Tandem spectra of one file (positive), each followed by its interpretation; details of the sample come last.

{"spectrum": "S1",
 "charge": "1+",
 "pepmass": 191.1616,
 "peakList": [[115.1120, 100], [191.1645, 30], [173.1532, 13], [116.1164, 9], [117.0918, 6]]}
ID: Likely formula C10H22O3 ([M+H]+, ion C10H23O3+). Likely class: Organooxygen compounds. (p = 0.98). Elutes at 4.0 min.
Fragment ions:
- 191.1645 = C10H23O3+ precursor
- 173.1532 = C10H21O2+ (loss of H2O)
- 117.0918 = C6H13O2+ (loss of C4H10O)
- 115.1120 = C7H15O+ (loss of C3H8O2)
Chance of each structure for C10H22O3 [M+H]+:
- 0.30 1-(1-butoxypropan-2-yloxy)propan-2-ol, CCCCOCC(C)OCC(C)O
- 0.70 not listed

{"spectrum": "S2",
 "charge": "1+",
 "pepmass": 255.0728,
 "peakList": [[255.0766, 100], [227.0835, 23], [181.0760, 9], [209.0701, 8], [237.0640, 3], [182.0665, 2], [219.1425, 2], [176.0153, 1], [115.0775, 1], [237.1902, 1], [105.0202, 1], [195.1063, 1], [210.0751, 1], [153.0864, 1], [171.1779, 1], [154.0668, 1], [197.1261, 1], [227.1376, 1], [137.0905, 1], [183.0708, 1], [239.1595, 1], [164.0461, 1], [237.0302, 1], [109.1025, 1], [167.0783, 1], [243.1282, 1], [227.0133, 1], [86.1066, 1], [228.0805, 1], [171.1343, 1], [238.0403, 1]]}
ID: Likely formula C14H10N2O3 ([M+H]+, ion C14H11N2O3+). (p = 0.94). Elutes at 4.2 min.
Fragment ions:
- 255.0766 = C14H11N2O3+ precursor
- 237.0640 = C14H9N2O2+ (loss of H2O)
- 227.0835 = C13H11N2O2+ (loss of CO)
- 209.0701 = C13H9N2O+ (loss of CH2O2)
- 181.0760 = C12H9N2+ (loss of C2H2O3)
- 154.0668 = C11H8N+ (loss of C3H3NO3)
Chance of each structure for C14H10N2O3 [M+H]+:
- 0.15 9H-Pyrido(3,4-b)indole-3-carboxylic acid, 1-acetyl-, CC(=O)c1nc(C(=O)O)cc2c1[nH]c1ccccc12
- 0.10 O=C(O)c1cc2c([nH]c3ccccc32)c(C=CO)n1 (in silico)
- 0.75 not listed

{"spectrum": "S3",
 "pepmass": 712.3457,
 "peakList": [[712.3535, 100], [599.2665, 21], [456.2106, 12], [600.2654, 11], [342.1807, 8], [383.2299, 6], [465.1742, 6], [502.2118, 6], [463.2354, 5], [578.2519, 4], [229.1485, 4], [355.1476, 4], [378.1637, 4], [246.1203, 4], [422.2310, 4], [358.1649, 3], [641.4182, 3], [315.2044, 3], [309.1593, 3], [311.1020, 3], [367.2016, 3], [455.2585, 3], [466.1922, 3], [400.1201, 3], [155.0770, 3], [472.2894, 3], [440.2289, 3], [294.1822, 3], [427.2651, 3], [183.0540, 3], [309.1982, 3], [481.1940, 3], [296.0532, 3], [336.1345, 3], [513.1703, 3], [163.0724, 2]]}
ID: No annotation. Elutes at 4.3 min.

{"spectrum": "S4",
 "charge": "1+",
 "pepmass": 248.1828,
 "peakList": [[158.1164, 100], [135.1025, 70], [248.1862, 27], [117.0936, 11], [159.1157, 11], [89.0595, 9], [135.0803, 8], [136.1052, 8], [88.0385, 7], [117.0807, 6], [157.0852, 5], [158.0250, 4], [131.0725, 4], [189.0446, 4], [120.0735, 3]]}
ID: Likely formula C12H25NO4 ([M+H]+, ion C12H26NO4+). Likely class: Carboxylic acids and derivatives. (p = 0.94). Elutes at 4.4 min.
Fragment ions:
- 248.1862 = C12H26NO4+ precursor
- 159.1157 = C12H15+ (loss of H11NO4)
- 158.1164 = C8H16NO2+ (loss of C4H10O2)
- 135.1025 = C6H15O3+ (loss of C6H11NO)
- 135.0803 = C9H11O+ (loss of C3H15NO3)
- 89.0595 = C4H9O2+ (loss of C8H17NO2)
- 88.0385 = C3H6NO2+ (loss of C9H20O2)

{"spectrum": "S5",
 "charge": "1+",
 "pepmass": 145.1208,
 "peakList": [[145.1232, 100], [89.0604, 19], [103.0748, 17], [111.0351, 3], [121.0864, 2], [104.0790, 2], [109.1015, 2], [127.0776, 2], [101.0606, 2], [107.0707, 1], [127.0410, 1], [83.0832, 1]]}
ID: Likely formula C8H16O2 ([M+H]+, ion C8H17O2+). Likely class: Fatty Acyls. (p = 0.94). Elutes at 4.7 min.
Fragment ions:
- 145.1232 = C8H17O2+ precursor
- 109.1015 = C8H13+ (loss of 2 H2O)
- 103.0748 = C5H11O2+ (loss of C3H6)
- 101.0606 = C5H9O2+ (loss of C3H8)
Chance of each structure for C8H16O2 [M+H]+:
- 0.23 octanoate, CCCCCCCC(=O)O
- 0.05 6-Methylheptanoic acid, CC(C)CCCCC(=O)O
- 0.04 Methyl heptanoate, CCCCCCC(=O)OC
- 0.68 not listed

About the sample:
MS platform: maXis
Preparation in this study: Mouse samples and SA113 culture extracts (EtOAc/CHCl3 or MeOH) analysed by LC-MS on a maXis qTOF instrument.
Strain: SA113
Run type: medium control
Extract: ethyl acetate/chloroform
Dataset: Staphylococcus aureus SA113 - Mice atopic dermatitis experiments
